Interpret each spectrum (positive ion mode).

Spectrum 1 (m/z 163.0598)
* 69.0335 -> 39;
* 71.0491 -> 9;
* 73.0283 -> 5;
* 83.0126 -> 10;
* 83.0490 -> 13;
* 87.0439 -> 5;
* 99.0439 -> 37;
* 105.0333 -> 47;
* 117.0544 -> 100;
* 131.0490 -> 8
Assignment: Composition C6H11O5+; not identified further. Observed at 3 s.
Peak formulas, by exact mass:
  69.0335: C4H5O+
  71.0491: C4H7O+
  73.0283: C3H5O2+
  83.0126: C4H3O2+
  83.0490: C5H7O+
  87.0439: C4H7O2+
  99.0439: C5H7O2+
  117.0544: C5H9O3+

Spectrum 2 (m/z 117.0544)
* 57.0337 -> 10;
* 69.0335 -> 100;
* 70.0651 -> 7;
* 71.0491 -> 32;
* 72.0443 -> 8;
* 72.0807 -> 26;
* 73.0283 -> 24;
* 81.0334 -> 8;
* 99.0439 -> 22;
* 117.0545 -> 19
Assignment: Composition C5H9O3+; not identified further. Co-elutes with scan 1, which gives this ion as a fragment: possibly formed in the source. Observed at 3 s.
Peak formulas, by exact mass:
  57.0337: C3H5O+
  69.0335: C4H5O+
  71.0491: C4H7O+
  73.0283: C3H5O2+
  81.0334: C5H5O+
  99.0439: C5H7O2+
  117.0545: C5H9O3+ (precursor)

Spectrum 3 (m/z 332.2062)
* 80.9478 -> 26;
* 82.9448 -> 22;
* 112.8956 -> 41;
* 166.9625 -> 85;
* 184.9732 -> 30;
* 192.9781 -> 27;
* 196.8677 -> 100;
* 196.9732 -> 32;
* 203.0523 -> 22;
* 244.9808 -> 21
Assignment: Unknown. Observed at 15 s.

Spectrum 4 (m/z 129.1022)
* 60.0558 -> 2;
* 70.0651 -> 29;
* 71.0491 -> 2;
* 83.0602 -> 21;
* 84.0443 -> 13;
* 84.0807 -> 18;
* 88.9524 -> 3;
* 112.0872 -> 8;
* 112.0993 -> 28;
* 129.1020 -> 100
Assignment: Composition C6H13N2O+; not identified further. Observed at 15 s.
Peak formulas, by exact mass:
  70.0651: C4H8N+
  71.0491: C4H7O+
  83.0602: C4H7N2+
  84.0443: C4H6NO+
  84.0807: C5H10N+
  129.1020: C6H13N2O+ (precursor)

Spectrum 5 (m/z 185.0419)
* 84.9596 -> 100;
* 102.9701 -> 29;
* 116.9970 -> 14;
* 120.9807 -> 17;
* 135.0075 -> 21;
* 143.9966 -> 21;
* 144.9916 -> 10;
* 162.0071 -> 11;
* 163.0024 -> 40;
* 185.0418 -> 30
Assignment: Unassigned. Observed at 16 s.

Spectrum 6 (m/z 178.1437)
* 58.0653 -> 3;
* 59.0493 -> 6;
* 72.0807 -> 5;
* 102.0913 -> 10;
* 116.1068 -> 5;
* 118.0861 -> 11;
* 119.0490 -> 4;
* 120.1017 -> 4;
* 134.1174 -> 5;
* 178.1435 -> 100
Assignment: Composition C8H20NO3+; not identified further. Observed at 17 s.
Peak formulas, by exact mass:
  58.0653: C3H8N+
  59.0493: C3H7O+
  72.0807: C4H10N+
  102.0913: C5H12NO+
  116.1068: C6H14NO+
  118.0861: C5H12NO2+
  120.1017: C5H14NO2+
  134.1174: C6H16NO2+
  178.1435: C8H20NO3+ (precursor)
Chance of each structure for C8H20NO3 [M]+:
  bis(2-hydroxyethyl)-(3-hydroxypropyl)-methylazanium, C[N+](CCO)(CCO)CCCO (0.21)
  something else (0.79)

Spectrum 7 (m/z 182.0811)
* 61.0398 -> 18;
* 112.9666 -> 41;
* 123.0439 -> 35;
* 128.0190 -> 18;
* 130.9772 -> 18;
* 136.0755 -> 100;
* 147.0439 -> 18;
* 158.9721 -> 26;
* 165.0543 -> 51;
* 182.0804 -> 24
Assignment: Ion C9H12NO3+, likely [M+H]+ of C9H11NO3; structure open. Observed at 18 s.
Peak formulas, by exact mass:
  123.0439: C7H7O2+
  136.0755: C8H10NO+
  147.0439: C9H7O2+
  165.0543: C9H9O3+
  182.0804: C9H12NO3+ (precursor)
Chance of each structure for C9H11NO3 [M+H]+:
  Tyrosine, NC(Cc1ccc(O)cc1)C(=O)O (0.35)
  o-Tyrosine, NC(Cc1ccccc1O)C(=O)O (0.05)
  something else (0.60)

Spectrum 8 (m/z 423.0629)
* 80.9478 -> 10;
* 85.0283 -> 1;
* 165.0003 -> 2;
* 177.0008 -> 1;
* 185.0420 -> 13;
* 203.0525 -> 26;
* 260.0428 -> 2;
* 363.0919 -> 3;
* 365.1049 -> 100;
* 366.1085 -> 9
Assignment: Unknown. Observed at 20 s.

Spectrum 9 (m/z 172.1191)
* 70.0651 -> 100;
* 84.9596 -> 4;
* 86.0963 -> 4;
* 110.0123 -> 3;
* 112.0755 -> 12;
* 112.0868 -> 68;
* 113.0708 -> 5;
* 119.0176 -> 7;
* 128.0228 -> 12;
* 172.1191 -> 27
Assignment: Composition C6H14N5O+; not identified further. Observed at 21 s.
Peak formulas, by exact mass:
  70.0651: C4H8N+
  112.0868: C5H10N3+
  113.0708: C5H9N2O+
  172.1191: C6H14N5O+ (precursor)

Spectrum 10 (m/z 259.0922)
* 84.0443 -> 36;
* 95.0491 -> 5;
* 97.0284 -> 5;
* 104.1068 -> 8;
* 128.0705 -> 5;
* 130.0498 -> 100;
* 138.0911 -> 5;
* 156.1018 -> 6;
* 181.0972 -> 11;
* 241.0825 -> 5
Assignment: Composition C10H15N2O6+; not identified further. Likely class: Carboxylic acids and derivatives. Observed at 23 s.
Peak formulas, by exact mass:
  84.0443: C4H6NO+
  95.0491: C6H7O+
  97.0284: C5H5O2+
  128.0705: C6H10NO2+
  130.0498: C5H8NO3+
  138.0911: C8H12NO+
  156.1018: C8H14NO2+
  181.0972: C9H13N2O2+
  241.0825: C10H13N2O5+

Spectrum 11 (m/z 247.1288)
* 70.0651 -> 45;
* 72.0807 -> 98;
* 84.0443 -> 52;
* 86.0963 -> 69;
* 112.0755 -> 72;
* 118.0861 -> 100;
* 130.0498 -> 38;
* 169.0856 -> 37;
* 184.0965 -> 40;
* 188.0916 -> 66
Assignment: Unassigned. Observed at 24 s.

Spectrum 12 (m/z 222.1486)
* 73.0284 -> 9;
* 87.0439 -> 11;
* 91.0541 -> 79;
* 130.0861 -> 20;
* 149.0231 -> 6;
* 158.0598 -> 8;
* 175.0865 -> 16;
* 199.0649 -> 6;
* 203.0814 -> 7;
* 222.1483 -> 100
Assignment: Composition C13H20NO2+; not identified further. Observed at 27 s.
Peak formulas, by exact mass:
  73.0284: C3H5O2+
  87.0439: C4H7O2+
  91.0541: C7H7+
  130.0861: C6H12NO2+
  222.1483: C13H20NO2+ (precursor)

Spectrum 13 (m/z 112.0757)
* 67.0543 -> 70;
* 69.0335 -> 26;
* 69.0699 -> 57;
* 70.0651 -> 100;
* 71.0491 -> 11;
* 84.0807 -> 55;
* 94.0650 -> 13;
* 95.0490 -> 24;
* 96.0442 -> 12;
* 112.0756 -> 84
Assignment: Composition C6H10NO+; not identified further. Observed at 28 s.
Peak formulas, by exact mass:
  67.0543: C5H7+
  69.0335: C4H5O+
  69.0699: C5H9+
  70.0651: C4H8N+
  71.0491: C4H7O+
  84.0807: C5H10N+
  94.0650: C6H8N+
  95.0490: C6H7O+
  96.0442: C5H6NO+
  112.0756: C6H10NO+ (precursor)

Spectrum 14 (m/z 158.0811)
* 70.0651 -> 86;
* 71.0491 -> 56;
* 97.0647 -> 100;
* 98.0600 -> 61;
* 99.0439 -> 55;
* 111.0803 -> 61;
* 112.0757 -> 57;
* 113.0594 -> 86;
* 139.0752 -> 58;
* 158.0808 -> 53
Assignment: Composition C7H12NO3+; not identified further. Observed at 31 s.
Peak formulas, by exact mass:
  70.0651: C4H8N+
  71.0491: C4H7O+
  97.0647: C6H9O+
  98.0600: C5H8NO+
  99.0439: C5H7O2+
  112.0757: C6H10NO+
  113.0594: C6H9O2+
  158.0808: C7H12NO3+ (precursor)

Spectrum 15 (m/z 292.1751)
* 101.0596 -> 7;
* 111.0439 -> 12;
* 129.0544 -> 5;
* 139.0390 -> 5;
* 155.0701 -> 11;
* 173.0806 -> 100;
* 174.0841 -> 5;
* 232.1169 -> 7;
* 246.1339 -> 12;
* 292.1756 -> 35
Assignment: Composition C13H26NO6+; not identified further. Observed at 32 s.
Peak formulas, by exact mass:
  101.0596: C5H9O2+
  111.0439: C6H7O2+
  129.0544: C6H9O3+
  139.0390: C7H7O3+
  155.0701: C8H11O3+
  173.0806: C8H13O4+
  232.1169: C10H18NO5+
  246.1339: C11H20NO5+
  292.1756: C13H26NO6+ (precursor)

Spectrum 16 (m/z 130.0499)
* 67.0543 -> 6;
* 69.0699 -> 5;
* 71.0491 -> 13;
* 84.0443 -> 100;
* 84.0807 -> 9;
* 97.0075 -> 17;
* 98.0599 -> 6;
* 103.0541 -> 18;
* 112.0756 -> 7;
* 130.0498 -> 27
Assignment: Composition C5H8NO3+; not identified further. Observed at 33 s.
Peak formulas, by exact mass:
  71.0491: C4H7O+
  84.0443: C4H6NO+
  130.0498: C5H8NO3+ (precursor)

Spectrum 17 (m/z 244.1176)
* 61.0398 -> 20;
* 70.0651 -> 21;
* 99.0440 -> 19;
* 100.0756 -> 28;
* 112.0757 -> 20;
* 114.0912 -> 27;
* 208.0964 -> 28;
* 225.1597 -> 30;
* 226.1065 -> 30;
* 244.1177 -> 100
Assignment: Composition C11H18NO5+; not identified further. Observed at 33 s.
Peak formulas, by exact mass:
  70.0651: C4H8N+
  99.0440: C5H7O2+
  100.0756: C5H10NO+
  112.0757: C6H10NO+
  114.0912: C6H12NO+
  208.0964: C11H14NO3+
  226.1065: C11H16NO4+
  244.1177: C11H18NO5+ (precursor)

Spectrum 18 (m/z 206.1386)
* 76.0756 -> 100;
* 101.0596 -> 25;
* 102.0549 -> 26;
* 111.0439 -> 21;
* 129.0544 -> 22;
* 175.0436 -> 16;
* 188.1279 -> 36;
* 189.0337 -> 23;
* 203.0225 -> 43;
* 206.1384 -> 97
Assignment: Ion C9H20NO4+, likely [M+H]+ of C9H19NO4; structure open. Observed at 40 s.
Peak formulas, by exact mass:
  76.0756: C3H10NO+
  101.0596: C5H9O2+
  102.0549: C4H8NO2+
  111.0439: C6H7O2+
  129.0544: C6H9O3+
  188.1279: C9H18NO3+
  206.1384: C9H20NO4+ (precursor)
Chance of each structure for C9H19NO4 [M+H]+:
  Dexpanthenol, CC(C)(CO)C(O)C(=O)NCCCO (0.25)
  something else (0.75)

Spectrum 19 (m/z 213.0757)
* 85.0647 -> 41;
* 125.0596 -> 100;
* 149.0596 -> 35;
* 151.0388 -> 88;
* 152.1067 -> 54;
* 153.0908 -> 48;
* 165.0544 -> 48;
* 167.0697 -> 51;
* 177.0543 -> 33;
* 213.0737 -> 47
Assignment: Ion C10H13O5+, likely [M+H]+ of C10H12O5; structure open. Observed at 43 s.
Peak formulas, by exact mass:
  85.0647: C5H9O+
  125.0596: C7H9O2+
  149.0596: C9H9O2+
  151.0388: C8H7O3+
  165.0544: C9H9O3+
  167.0697: C9H11O3+
  177.0543: C10H9O3+
  213.0737: C10H13O5+ (precursor)

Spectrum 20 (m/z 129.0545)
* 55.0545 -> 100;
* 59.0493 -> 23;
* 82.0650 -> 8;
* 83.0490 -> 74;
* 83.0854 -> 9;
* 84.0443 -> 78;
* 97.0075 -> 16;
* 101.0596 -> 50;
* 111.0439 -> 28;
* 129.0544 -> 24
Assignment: Composition C6H9O3+; not identified further. Likely class: Lactones. Observed at 47 s.
Peak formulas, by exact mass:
  55.0545: C4H7+
  59.0493: C3H7O+
  83.0490: C5H7O+
  101.0596: C5H9O2+
  111.0439: C6H7O2+
  129.0544: C6H9O3+ (precursor)

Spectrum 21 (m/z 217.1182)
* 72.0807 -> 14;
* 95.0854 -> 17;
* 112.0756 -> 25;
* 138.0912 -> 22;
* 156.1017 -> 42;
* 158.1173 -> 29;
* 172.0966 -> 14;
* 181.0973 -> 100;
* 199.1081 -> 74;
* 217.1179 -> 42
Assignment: Ion C9H17N2O4+, likely [M+H]+ of C9H16N2O4; structure open. Observed at 48 s.
Peak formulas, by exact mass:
  72.0807: C4H10N+
  95.0854: C7H11+
  112.0756: C6H10NO+
  138.0912: C8H12NO+
  156.1017: C8H14NO2+
  158.1173: C8H16NO2+
  172.0966: C8H14NO3+
  181.0973: C9H13N2O2+
  199.1081: C9H15N2O3+
  217.1179: C9H17N2O4+ (precursor)

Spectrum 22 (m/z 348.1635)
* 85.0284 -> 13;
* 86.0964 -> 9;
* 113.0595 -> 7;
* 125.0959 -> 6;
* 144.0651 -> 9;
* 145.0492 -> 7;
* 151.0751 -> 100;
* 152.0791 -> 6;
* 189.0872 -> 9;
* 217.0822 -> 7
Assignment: Composition C15H26NO8+; not identified further. Likely class: Organooxygen compounds. Observed at 52 s.
Peak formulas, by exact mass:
  85.0284: C4H5O2+
  113.0595: C6H9O2+
  125.0959: C8H13O+
  145.0492: C6H9O4+
  151.0751: C9H11O2+

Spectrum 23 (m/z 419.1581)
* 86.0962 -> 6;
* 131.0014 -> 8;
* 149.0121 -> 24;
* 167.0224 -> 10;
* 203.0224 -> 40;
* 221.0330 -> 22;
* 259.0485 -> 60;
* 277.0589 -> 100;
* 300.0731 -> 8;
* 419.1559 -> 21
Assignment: Unassigned. Observed at 53 s.

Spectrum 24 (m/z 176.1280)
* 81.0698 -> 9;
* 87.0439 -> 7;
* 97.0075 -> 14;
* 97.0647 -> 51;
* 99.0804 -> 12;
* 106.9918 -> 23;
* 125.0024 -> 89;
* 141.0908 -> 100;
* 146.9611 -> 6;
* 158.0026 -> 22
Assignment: Ion C8H18NO3+, likely [M+NH4]+ of C8H14O3; structure open. Observed at 59 s.
Peak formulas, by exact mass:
  81.0698: C6H9+
  87.0439: C4H7O2+
  97.0647: C6H9O+
  99.0804: C6H11O+
  141.0908: C8H13O2+
Chance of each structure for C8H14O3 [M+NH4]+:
  5-ethyl-5-[(1R)-1-hydroxyethyl]oxolan-2-one, CCC1(C(C)O)CCC(=O)O1 (0.05)
  4-ethyl-5-oxohexanoic acid, CCC(CCC(=O)O)C(C)=O (0.05)
  6-(1-hydroxyethyl)-5-methyloxan-2-one, CC(O)C1OC(=O)CCC1C (0.04)
  something else (0.86)

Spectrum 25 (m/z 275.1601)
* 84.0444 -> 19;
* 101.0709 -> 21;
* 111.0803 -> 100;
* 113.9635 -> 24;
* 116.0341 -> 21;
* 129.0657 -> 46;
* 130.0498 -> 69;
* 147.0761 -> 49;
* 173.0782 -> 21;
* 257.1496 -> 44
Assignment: Ion C12H23N2O5+, likely [M+H]+ of C12H22N2O5; structure open. Likely class: Carboxylic acids and derivatives. Observed at 83 s.
Peak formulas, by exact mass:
  84.0444: C4H6NO+
  101.0709: C4H9N2O+
  111.0803: C7H11O+
  116.0341: C4H6NO3+
  129.0657: C5H9N2O2+
  130.0498: C5H8NO3+
  147.0761: C5H11N2O3+
  257.1496: C12H21N2O4+
Chance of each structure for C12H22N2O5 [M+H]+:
  N(2)-(3-hydroxy-3-methylhexanoyl)-glutamine, CCCC(C)(O)CC(=O)NC(CCC(N)=O)C(=O)O (0.10)
  5-amino-2-(3-hydroxyheptanoylamino)-5-oxopentanoic acid, CCCCC(O)CC(=O)NC(CCC(N)=O)C(=O)O (in silico) (0.03)
  something else (0.87)

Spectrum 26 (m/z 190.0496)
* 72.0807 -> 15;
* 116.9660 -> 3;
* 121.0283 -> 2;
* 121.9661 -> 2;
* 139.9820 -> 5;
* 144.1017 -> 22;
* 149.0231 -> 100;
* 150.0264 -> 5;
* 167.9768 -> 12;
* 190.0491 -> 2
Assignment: Composition C10H8NO3+; not identified further. This ion alone may not settle the call. Observed at 89 s.
Peak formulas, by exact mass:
  149.0231: C8H5O3+
  190.0491: C10H8NO3+ (precursor)

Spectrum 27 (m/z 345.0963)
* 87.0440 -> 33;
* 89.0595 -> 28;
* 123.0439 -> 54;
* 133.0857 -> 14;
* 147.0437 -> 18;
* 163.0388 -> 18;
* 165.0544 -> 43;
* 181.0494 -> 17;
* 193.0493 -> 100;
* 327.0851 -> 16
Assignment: Composition C18H17O7+; not identified further. Observed at 90 s.
Peak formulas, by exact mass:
  87.0440: C4H7O2+
  89.0595: C4H9O2+
  123.0439: C7H7O2+
  147.0437: C9H7O2+
  163.0388: C9H7O3+
  165.0544: C9H9O3+
  181.0494: C9H9O4+
  193.0493: C10H9O4+
  327.0851: C18H15O6+

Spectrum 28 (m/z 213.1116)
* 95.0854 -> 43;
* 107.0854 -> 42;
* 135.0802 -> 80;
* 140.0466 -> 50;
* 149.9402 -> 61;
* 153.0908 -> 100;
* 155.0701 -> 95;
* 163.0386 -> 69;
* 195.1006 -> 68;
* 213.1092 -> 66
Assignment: Not annotated. Observed at 96 s.

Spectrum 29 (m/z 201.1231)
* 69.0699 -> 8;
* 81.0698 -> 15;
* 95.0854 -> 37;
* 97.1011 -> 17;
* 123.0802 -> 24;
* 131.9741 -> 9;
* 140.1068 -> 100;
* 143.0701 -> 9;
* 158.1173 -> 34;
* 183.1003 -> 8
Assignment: Composition C9H17N2O3+; not identified further. Observed at 97 s.
Peak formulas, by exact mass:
  69.0699: C5H9+
  81.0698: C6H9+
  95.0854: C7H11+
  97.1011: C7H13+
  123.0802: C8H11O+
  140.1068: C8H14NO+
  143.0701: C7H11O3+
  158.1173: C8H16NO2+

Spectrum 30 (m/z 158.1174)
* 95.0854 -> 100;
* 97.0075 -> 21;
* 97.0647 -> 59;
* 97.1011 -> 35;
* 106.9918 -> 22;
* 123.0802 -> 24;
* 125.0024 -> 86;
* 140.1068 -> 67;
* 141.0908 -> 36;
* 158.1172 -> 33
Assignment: Composition C8H16NO2+; not identified further. Observed at 99 s.
Peak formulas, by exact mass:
  95.0854: C7H11+
  97.0647: C6H9O+
  97.1011: C7H13+
  123.0802: C8H11O+
  140.1068: C8H14NO+
  141.0908: C8H13O2+
  158.1172: C8H16NO2+ (precursor)

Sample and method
Instrument: Q Exactive
Preparation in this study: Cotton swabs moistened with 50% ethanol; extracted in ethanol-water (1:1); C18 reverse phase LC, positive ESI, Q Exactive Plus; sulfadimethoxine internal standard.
Run type: pooled QC
Method: C18 positive ESI Q Exactive Plus
Dataset: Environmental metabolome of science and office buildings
Keywords: built environment
